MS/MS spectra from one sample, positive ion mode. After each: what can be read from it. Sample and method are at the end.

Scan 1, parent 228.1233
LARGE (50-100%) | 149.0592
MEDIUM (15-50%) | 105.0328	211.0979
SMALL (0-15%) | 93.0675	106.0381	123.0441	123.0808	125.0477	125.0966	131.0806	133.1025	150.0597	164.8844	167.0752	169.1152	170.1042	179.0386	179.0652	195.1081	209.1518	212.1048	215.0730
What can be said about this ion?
Ion formula C11H18NO4+; adduct and structure open. RT 1.0 min.
Peak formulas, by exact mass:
105.0328 C7H5O+
123.0441 C7H7O2+
123.0808 C8H11O+
149.0592 C9H9O2+ (loss of C2H9NO2)

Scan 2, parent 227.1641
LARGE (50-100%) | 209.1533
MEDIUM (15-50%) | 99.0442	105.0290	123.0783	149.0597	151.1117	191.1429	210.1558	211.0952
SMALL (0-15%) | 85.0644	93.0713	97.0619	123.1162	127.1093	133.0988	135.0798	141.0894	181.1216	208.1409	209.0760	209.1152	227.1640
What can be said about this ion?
Ion formula C13H23O3+; adduct and structure open. RT 2.7 min.
Peak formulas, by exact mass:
85.0644 C5H9O+
99.0442 C5H7O2+
123.1162 C9H15+
151.1117 C10H15O+ (loss of C3H8O2)
181.1216 C11H17O2+ (loss of C2H6O)
191.1429 C13H19O+ (loss of 2 H2O)
209.1533 C13H21O2+ (loss of H2O)
227.1640 C13H23O3+ precursor

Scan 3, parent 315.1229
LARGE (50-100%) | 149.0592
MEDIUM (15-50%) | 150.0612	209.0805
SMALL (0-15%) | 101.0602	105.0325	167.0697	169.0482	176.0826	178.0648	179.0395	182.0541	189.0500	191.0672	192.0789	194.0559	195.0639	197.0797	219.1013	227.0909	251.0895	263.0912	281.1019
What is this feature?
Ion C18H19O5+, likely [M+H]+ of C18H18O5; structure open. RT 2.3 min.
Candidates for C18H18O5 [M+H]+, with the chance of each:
Diethylene glycol dibenzoate, O=C(OCCOCCOC(=O)c1ccccc1)c1ccccc1, p=18%
COc1ccc2c(c1)OC1c3cc(OC)c(OC)cc3OCC21, p=3%
other, p=79%
Peak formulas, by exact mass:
105.0325 C7H5O+
149.0592 C9H9O2+
167.0697 C9H11O3+
194.0559 C10H10O4+•
195.0639 C10H11O4+
197.0797 C10H13O4+
209.0805 C11H13O4+
219.1013 C13H15O3+ (loss of C5H4O2)
227.0909 C11H15O5+ (loss of C7H4)
263.0912 C14H15O5+ (loss of C4H4)

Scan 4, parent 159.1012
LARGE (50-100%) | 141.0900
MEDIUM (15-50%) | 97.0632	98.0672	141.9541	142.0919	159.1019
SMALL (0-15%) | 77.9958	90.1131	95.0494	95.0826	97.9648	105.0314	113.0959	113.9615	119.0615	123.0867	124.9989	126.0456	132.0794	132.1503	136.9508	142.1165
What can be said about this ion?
Ion formula C8H15O3+; adduct and structure open. RT 1.6 min.
Peak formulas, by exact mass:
95.0494 C6H7O+ (loss of C2H8O2)
113.0959 C7H13O+ (loss of CH2O2)
141.0900 C8H13O2+ (loss of H2O)
159.1019 C8H15O3+ precursor

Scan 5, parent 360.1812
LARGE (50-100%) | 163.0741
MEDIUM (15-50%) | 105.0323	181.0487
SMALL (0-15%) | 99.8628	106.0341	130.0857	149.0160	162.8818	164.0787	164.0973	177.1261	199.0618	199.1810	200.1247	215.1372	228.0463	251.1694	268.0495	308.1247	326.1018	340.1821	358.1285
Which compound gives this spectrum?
Ion formula C20H26NO5+; adduct and structure open. RT 2.1 min.
Peak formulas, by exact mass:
105.0323 C7H5O+
130.0857 C6H12NO2+
163.0741 C10H11O2+
181.0487 C9H9O4+

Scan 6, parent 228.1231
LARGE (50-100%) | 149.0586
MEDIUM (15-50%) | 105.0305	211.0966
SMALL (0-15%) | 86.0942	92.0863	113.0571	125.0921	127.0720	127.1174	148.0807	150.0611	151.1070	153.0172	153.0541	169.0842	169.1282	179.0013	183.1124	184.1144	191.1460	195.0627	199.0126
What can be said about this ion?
Ion formula C11H18NO4+; adduct and structure open. RT 1.2 min.
Peak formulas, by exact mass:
149.0586 C9H9O2+ (loss of C2H9NO2)
153.0541 C8H9O3+ (loss of C3H9NO)
169.0842 C9H13O3+ (loss of C2H5NO)
211.0966 C11H15O4+ (loss of NH3)

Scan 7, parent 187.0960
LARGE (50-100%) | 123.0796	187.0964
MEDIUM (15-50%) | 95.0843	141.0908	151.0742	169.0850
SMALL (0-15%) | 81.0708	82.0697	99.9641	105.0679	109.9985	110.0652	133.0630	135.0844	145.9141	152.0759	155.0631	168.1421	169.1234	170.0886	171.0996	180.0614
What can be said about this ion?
Ion C9H15O4+, likely [M+H]+ of C9H14O4; structure open. RT 2.3 min.
Candidates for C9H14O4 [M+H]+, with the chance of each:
3-(7-oxooxepan-2-yl)propanoic acid, O=C(O)CCC1CCCCC(=O)O1, p=6%
other, p=94%
Peak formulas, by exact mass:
95.0843 C7H11+ (loss of C2H4O4)
123.0796 C8H11O+ (loss of CH2O2 + H2O)
141.0908 C8H13O2+ (loss of CH2O2)
151.0742 C9H11O2+ (loss of 2 H2O)
169.0850 C9H13O3+ (loss of H2O)
187.0964 C9H15O4+ precursor

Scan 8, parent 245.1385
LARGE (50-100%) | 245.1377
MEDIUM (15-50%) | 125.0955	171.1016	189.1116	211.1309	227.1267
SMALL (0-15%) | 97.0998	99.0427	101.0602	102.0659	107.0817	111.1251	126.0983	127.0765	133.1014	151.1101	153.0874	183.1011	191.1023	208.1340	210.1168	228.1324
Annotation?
Ion formula C12H21O5+; adduct and structure open. RT 2.9 min.
Candidates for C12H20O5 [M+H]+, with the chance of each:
CCC1OC(OC(C)=O)C(OC(C)=O)C1(C)C, p=8%
CCC1OCC(OC(C)=O)C(OC(C)=O)C1C, p=4%
other, p=88%
Peak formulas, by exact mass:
99.0427 C5H7O2+
101.0602 C5H9O2+
125.0955 C8H13O+
133.1014 C10H13+
151.1101 C10H15O+ (loss of C2H6O4)
171.1016 C9H15O3+ (loss of C3H6O2)
183.1011 C10H15O3+ (loss of C2H6O2)
189.1116 C9H17O4+ (loss of C3H4O)
227.1267 C12H19O4+ (loss of H2O)
245.1377 C12H21O5+ precursor

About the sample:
Sample origin: Homo sapiens
MS platform: maXis
Study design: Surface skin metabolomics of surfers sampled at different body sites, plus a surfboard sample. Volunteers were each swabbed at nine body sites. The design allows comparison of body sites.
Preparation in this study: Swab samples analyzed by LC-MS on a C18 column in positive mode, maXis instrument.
Method: C18 column, positive mode, maXis
Material: skin swab, ear
Data set: Surferbiome London
